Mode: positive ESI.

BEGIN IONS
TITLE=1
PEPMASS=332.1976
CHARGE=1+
72.0823 3
105.0326 9
127.0882 4
130.0645 5 C9H8N+
131.0002 3
132.0810 18 C9H10N+
133.0831 3
143.0738 13 C10H9N+•
144.0816 11 C10H10N+
146.0577 3
149.0607 43 C9H9O2+
150.0605 4
159.0927 31 C10H11N2+
160.0898 4
170.0615 4
172.1136 8
174.0920 22 C11H12NO+
188.0734 3
216.0383 3
216.1029 100 C13H14NO2+
217.1035 8
233.1277 9
END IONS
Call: Likely formula C18H25N3O3 ([M+H]+, ion C18H26N3O3+). Likely class: Carboxylic acids and derivatives. Confidence 0.99. RT 260 s.
Chance of each structure for C18H25N3O3 [M+H]+: CCOC(=O)C(Cc1c[nH]c2ccccc12)NC(=O)C(N)C(C)C (in silico) 22%; none of these 78%

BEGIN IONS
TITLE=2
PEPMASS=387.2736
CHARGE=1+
178.1211 17 C9H17NNaO+
179.1223 2
205.1313 100 C10H18N2NaO+
206.1348 11
223.1412 2
END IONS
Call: Ion formula C20H36N4NaO2+; adduct and structure open. Confidence 0.98. RT 247 s.

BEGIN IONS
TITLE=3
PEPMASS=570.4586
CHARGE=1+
89.0597 76 C4H9O2+
133.0858 100 C6H13O3+
134.0881 7
177.1147 34 C11H15NO+•
178.1164 6
221.1447 6
283.1708 9
327.2015 9 C14H31O8+
371.2291 74 C16H35O9+
372.2330 9
END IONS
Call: Ion formula C29H64NO9+; adduct and structure open. Likely class: Organooxygen compounds. Confidence 0.97. RT 488 s.

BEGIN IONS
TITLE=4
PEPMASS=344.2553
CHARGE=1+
86.0971 100 C5H12N+
87.1029 5
105.0345 5 C7H5O+
136.0797 4
149.0152 2
157.1337 49 C8H17N2O+
158.1378 4
160.1335 73 C8H18NO2+
161.1382 6
163.0755 4 C10H11O2+
185.1287 7 C9H17N2O2+
231.1721 7
END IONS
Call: Likely formula C17H33N3O4 ([M+H]+, ion C17H34N3O4+). Likely class: Polypeptides. Confidence 0.99. RT 264 s.

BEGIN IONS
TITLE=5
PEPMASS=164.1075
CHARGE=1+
80.0498 11 C5H6N+
93.0566 10 C6H7N+•
106.0649 58 C7H8N+
107.0735 61 C7H9N+•
108.0808 100 C7H10N+
109.0859 10
115.0534 4
120.0813 40 C8H10N+
121.0886 6
134.0976 10 C9H12N+
136.1127 61 C9H14N+
137.1144 9
148.0767 24 C9H10NO+
149.0832 5
164.1090 13 precursor
END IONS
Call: Likely formula C10H13NO ([M+H]+, ion C10H14NO+). Confidence 0.89. RT 286 s.

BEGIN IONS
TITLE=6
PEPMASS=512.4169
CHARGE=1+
89.0604 59 C4H9O2+
90.0632 12
133.0861 100 C6H13O3+
134.0909 17
177.1122 41 C8H17O4+
283.1733 19
327.2032 63 C14H31O8+
END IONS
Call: Likely formula C26H54O8 ([M+NH4]+, ion C26H58NO8+). Likely class: Organooxygen compounds. Confidence 0.92. RT 466 s.
Chance of each structure for C26H54O8 [M+NH4]+: Dodecylheptaglycol, CCCCCCCCCCCCOCCOCCOCCOCCOCCOCCOCCO 38%; CCCCCCCCCCC(C)OCCOCCOCCOCCOCCOCCOCCO (in silico) 4%; CCCCCCCC(CCCC)OCCOCCOCCOCCOCCOCCOCCO 4%; none of these 54%

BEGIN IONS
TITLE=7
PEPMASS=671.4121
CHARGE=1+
70.0645 2
169.1337 22 C9H17N2O+
170.1358 3
185.1640 7
197.1290 17 C10H17N2O2+
198.1316 3
213.1608 22 C11H21N2O2+
263.1394 100 C14H19N2O3+
264.1418 17
265.1456 2
296.1958 3
310.2127 29 C16H28N3O3+
311.2171 6
381.2828 5 C15H37N6O5+
409.2794 9
410.2829 3
459.2600 17 C24H35N4O5+
460.2643 4
623.0308 3
END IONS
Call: Likely formula C35H54N6O7 ([M+H]+, ion C35H55N6O7+). Confidence 0.99. RT 275 s.

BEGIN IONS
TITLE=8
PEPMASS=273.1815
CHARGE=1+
83.0622 4
84.0450 30 C4H6NO+
101.0722 4 C4H9N2O+
127.1108 3
129.0656 11 C5H9N2O2+
130.0501 100 C5H8NO3+ (piece *C(CCC(N)=O)C(=O)O)
131.0538 6
144.1381 10 C8H18NO+ (piece *NC(=O)CCCCCCC)
147.0768 16 C5H11N2O3+ (piece *NC(CCC(N)=O)C(=O)O)
END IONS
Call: [M+H]+ of C13H24N2O4; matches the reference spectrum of CCCCCCCC(=O)NC(CCC(N)=O)C(=O)O. RT 268 s.

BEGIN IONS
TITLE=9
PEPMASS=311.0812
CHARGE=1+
92.0503 17 C6H6N+
108.0449 35 C6H6NO+
110.0607 2
125.0583 2
127.0507 4
141.0535 4
154.0618 11 C6H8N3O2+
155.0688 8
156.0116 40 C6H6NO2S+
156.0771 100 C6H10N3O2+
157.0136 2
157.0799 7
173.0582 7
218.0235 8 C6H8N3O4S+
230.0804 4
245.1037 13 C12H13N4O2+
311.0814 21 precursor
END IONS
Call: Ion formula C12H15N4O4S+; adduct and structure open. Likely class: Benzene and substituted derivatives. Confidence 1.00. RT 261 s.

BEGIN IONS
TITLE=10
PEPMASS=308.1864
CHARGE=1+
91.0552 5 C7H7+ benzyl/tropylium
119.0490 11 C8H7O+
123.0447 22 C7H7O2+
136.0760 100 C8H10NO+ tyrosine immonium
137.0793 7
147.0450 14 C9H7O2+
165.0554 46 C9H9O3+ (piece *C(Cc1ccc(O)cc1)C(=O)O)
166.0585 3
182.0815 22 C9H12NO3+ (piece *NC(Cc1ccc(O)cc1)C(=O)O)
END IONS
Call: C17H25NO4, seen as [M+H]+. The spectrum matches Tyr-C8:0, CCCCCCCC(=O)NC(Cc1ccc(O)cc1)C(=O)O (MSI level 2). Regioisomers cannot be ruled out by MS2. Compound class: Organic acids and derivatives / Carboxylic acids and derivatives. RT 319 s.

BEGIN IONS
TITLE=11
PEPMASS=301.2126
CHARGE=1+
83.0606 4 C4H7N2+
84.0450 22 C4H6NO+
85.1024 2
95.0860 3 C7H11+
101.0718 3 C4H9N2O+
102.0555 2 C4H8NO2+
129.0667 14 C5H9N2O2+
130.0503 100 C5H8NO3+ (piece *C(CCC(N)=O)C(=O)O)
131.0535 5
147.0765 18 C5H11N2O3+ (piece *NC(CCC(N)=O)C(=O)O)
155.1438 3 C10H19O+ (piece *C(=O)CCCCCCCCC)
172.1703 13 C10H22NO+ (piece *NC(=O)CCCCCCCCC)
END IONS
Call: Gln-C10:0, C15H28N2O4, [M+H]+, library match (level 2). SMILES CCCCCCCCCC(=O)NC(CCC(N)=O)C(=O)O. RT 319 s.

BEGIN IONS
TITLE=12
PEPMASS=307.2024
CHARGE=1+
86.0976 12 C5H12N+
103.0542 7 C8H7+
120.0812 100 C8H10N+
121.0844 9
156.0779 3
160.1330 16 C8H18NO2+
161.1370 3
END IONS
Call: Likely formula C17H26N2O3 ([M+H]+, ion C17H27N2O3+). Likely class: Carboxylic acids and derivatives. Confidence 1.00. RT 271 s.
Chance of each structure for C17H26N2O3 [M+H]+: CCOC(=O)C(CC(C)C)NC(=O)C(N)Cc1ccccc1 (in silico) 20%; none of these 80%

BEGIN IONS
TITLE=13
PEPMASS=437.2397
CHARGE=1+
70.0662 7 C4H8N+
72.0813 5 C4H10N+
86.0969 100 C5H12N+
120.0815 76 C8H10N+
121.0849 8
131.0805 22
138.0934 7
141.0656 23 C6H9N2O2+
155.1201 11
159.0768 26 C6H11N2O3+
160.0794 5
166.0882 19
173.1287 78 C8H17N2O2+
175.1107 11 C10H13N3+•
183.1151 7
183.1491 7 C10H19N2O+
185.1671 6
201.1217 16
226.1499 5
229.1566 19
233.1632 21
254.1493 17
255.1540 6
261.1599 8 C15H21N2O2+
279.1705 32 C15H23N2O3+
326.2045 8
409.2380 6
435.2560 10
END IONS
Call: Likely formula C21H32N4O6 ([M+H]+, ion C21H33N4O6+). Likely class: Polypeptides. Confidence 0.95. RT 227 s.
Chance of each structure for C21H32N4O6 [M+H]+: CCC(C)C(NC(=O)C(CO)NC(=O)C(C)N)C(=O)NC(Cc1ccccc1)C(=O)O (in silico) 12%; CC(C)CC(NC(=O)C(CO)NC(=O)C(C)N)C(=O)NC(Cc1ccccc1)C(=O)O (in silico) 3%; none of these 85%

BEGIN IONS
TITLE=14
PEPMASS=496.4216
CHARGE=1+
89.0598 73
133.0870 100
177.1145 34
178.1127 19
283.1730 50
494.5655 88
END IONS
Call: Ion formula C26H58NO7+; adduct and structure open. Confidence 0.92. RT 513 s.

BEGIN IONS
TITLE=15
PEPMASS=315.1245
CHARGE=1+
105.0354 29
131.0013 10
149.0115 16
149.0596 100 C9H9O2+
150.0660 6
164.9859 5
167.0213 8
239.0433 5
END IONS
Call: [M+H]+ of C18H18O5: Diethylene glycol dibenzoate, O=C(OCCOCCOC(=O)c1ccccc1)c1ccccc1, or an isomer much like it. Confidence 0.94. RT 822 s.
Chance of each structure for C18H18O5 [M+H]+: Diethylene glycol dibenzoate, O=C(OCCOCCOC(=O)c1ccccc1)c1ccccc1 41%; none of these 59%

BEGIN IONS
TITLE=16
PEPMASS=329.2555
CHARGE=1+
70.0667 10
71.0873 5
81.0695 4 C6H9+
95.0888 8
105.0341 8
112.0894 15
114.1030 11 C5H12N3+
115.0856 12
116.0710 48 C5H10NO2+
130.0984 26 C5H12N3O+
131.0023 6
149.0121 10
149.0586 44
155.1440 10 C10H19O+ (piece *C(=O)CCCCCCCCC)
158.0933 84 C6H12N3O2+ (piece *C(CCCN=C(N)N)C(=O)O)
159.0940 7
172.1709 10 C10H22NO+ (piece *NC(=O)CCCCCCCCC)
175.1188 65 C6H15N4O2+ (piece *NC(CCCN=C(N)N)C(=O)O)
176.1213 6
224.2027 5
226.2158 11
266.2270 4
269.2230 6 C15H29N2O2+
270.2067 59 C15H28NO3+ (piece *CCCC(NC(=O)CCCCCCCCC)C(=O)O)
271.2115 9
311.2443 4 C16H31N4O2+
312.2260 20
329.2549 100 precursor
END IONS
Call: C16H32N4O3, seen as [M+H]+. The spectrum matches C10:0 N-Acyl Arginine, CCCCCCCCCC(=O)NC(CCCN=C(N)N)C(=O)O (MSI level 2). No standard was run, so an isomer is possible. RT 299 s.

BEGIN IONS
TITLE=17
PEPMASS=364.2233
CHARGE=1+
72.0818 4 C4H10N+
86.0971 16 C5H12N+
103.0571 2
110.0713 3
120.0815 100 C8H10N+
121.0839 8
128.1089 7
129.1042 3
130.0663 3
136.0767 7 C8H10NO+
156.0793 3
157.0597 2
158.0974 15 C11H12N+
159.0621 3
166.0850 5
168.0798 5
170.0606 3
173.1283 39 C8H17N2O2+
193.0850 2
201.1232 3
210.1133 2
217.1542 3
219.1496 21 C13H19N2O+
247.1428 3
251.0985 2
253.1178 2
END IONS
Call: Likely formula C19H29N3O4 ([M+H]+, ion C19H30N3O4+). Likely class: Polypeptides. Confidence 0.98. RT 222 s.
Chance of each structure for C19H29N3O4 [M+H]+: Val-Phe-Val, CC(C)C(N)C(=O)NC(Cc1ccccc1)C(=O)NC(C(=O)O)C(C)C 6%; Phe-Val-Val, CC(C)C(NC(=O)C(NC(=O)C(N)Cc1ccccc1)C(C)C)C(=O)O 5%; none of these 89%

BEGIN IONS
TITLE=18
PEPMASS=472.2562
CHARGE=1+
70.0664 18
86.0976 12 C5H12N+
98.0606 5 C5H8NO+
125.0709 32 C6H9N2O+
130.0662 6 C9H8N+
132.0811 10 C9H10N+
144.0794 12
159.0917 55 C10H11N2+
160.0966 8
183.1483 33
189.0341 9
211.1436 28
215.1389 4 C10H19N2O3+
229.1543 6 C11H21N2O3+
245.0920 75 C13H13N2O3+
246.0952 12
256.1439 64
257.1462 12
262.1188 51 C13H16N3O3+
263.1239 12
284.1404 41 C16H18N3O2+
285.1452 10
359.1720 100 C18H23N4O4+
360.1740 23
372.1962 5
397.2202 6
429.2110 16
472.2546 18 precursor
END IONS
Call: Likely formula C24H33N5O5 ([M+H]+, ion C24H34N5O5+). Likely class: Polypeptides. Confidence 0.98. RT 234 s.
Chance of each structure for C24H33N5O5 [M+H]+: CC(C)CC(N)C(=O)N1CCCC1C(=O)NC(Cc1c[nH]c2ccccc12)C(=O)NCC(=O)O (in silico) 5%; CCC(C)C(N)C(=O)N1CCCC1C(=O)NC(Cc1c[nH]c2ccccc12)C(=O)NCC(=O)O (in silico) 5%; none of these 90%

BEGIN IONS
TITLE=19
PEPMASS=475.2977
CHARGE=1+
131.0009 4
147.1223 4
251.0475 87 C12H12O4P+
252.0499 14
307.1099 100 C16H20O4P+
308.1119 25
325.1237 4
363.1738 80 C20H28O4P+
364.1782 18
419.2365 12 C24H36O4P+
END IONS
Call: Likely formula C28H43O4P ([M+H]+, ion C28H44O4P+). Likely class: Organic phosphoric acids and derivatives. Confidence 0.90. RT 502 s.
Chance of each structure for C28H43O4P [M+H]+: bis(2,4-ditert-butylphenyl) hydrogen phosphate, CC(C)(C)c1ccc(OP(=O)(O)Oc2ccc(C(C)(C)C)cc2C(C)(C)C)c(C(C)(C)C)c1 30%; bis(2,6-ditert-butylphenyl) hydrogen phosphate, CC(C)(C)c1cccc(C(C)(C)C)c1OP(=O)(O)Oc1c(C(C)(C)C)cccc1C(C)(C)C 7%; CC(C)(C)CC(C)(C)c1ccc(OP(=O)(O)Oc2ccc(C(C)(C)CC(C)(C)C)cc2)cc1 4%; bis(3,5-ditert-butylphenyl) hydrogen phosphate, CC(C)(C)c1cc(OP(=O)(O)Oc2cc(C(C)(C)C)cc(C(C)(C)C)c2)cc(C(C)(C)C)c1 3%; none of these 56%

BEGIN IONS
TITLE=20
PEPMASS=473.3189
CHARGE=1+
249.0682 19 C13H14O3P+
250.0705 2
305.1311 45 C17H22O3P+
306.1342 8
361.1940 100 C21H30O3P+
362.1974 25
417.2561 23 C25H38O3P+
418.2591 6
473.3174 4 precursor
END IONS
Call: Likely formula C29H45O3P ([M+H]+, ion C29H46O3P+). Likely class: Benzene and substituted derivatives. Confidence 0.94. RT 588 s.
Chance of each structure for C29H45O3P [M+H]+: CC(C)(C)c1ccc(OP(C)(=O)Oc2ccc(C(C)(C)C)cc2C(C)(C)C)c(C(C)(C)C)c1 25%; bis(2,4-ditert-butylphenyl) methyl phosphite, COP(Oc1ccc(C(C)(C)C)cc1C(C)(C)C)Oc1ccc(C(C)(C)C)cc1C(C)(C)C 14%; Cc1cc(C(C)(C)C)c(OP(O)Oc2ccc(C(C)(C)C)cc2C(C)(C)C)c(C(C)(C)C)c1 11%; none of these 50%

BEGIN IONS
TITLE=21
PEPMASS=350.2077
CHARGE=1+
72.0820 7
113.0725 5
120.0807 100 C8H10N+
121.0812 9
129.1021 32 C6H13N2O+
135.0811 4 C9H11O+
175.0843 4
194.1184 37 C11H16NO2+
195.1213 6
202.1044 4
END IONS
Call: Likely formula C18H27N3O4 ([M+H]+, ion C18H28N3O4+). Likely class: Carboxylic acids and derivatives. Confidence 0.99. RT 255 s.
Chance of each structure for C18H27N3O4 [M+H]+: CCOC(=O)C(Cc1ccccc1)NC(=O)C(NC(=O)CN)C(C)C (in silico) 20%; none of these 80%

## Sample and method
Source given for the study: food metagenome
Instrument: maXis
Material: sauvignon blanc
Method: dilution 1x
Title: GFOP - subsets - Qemistree
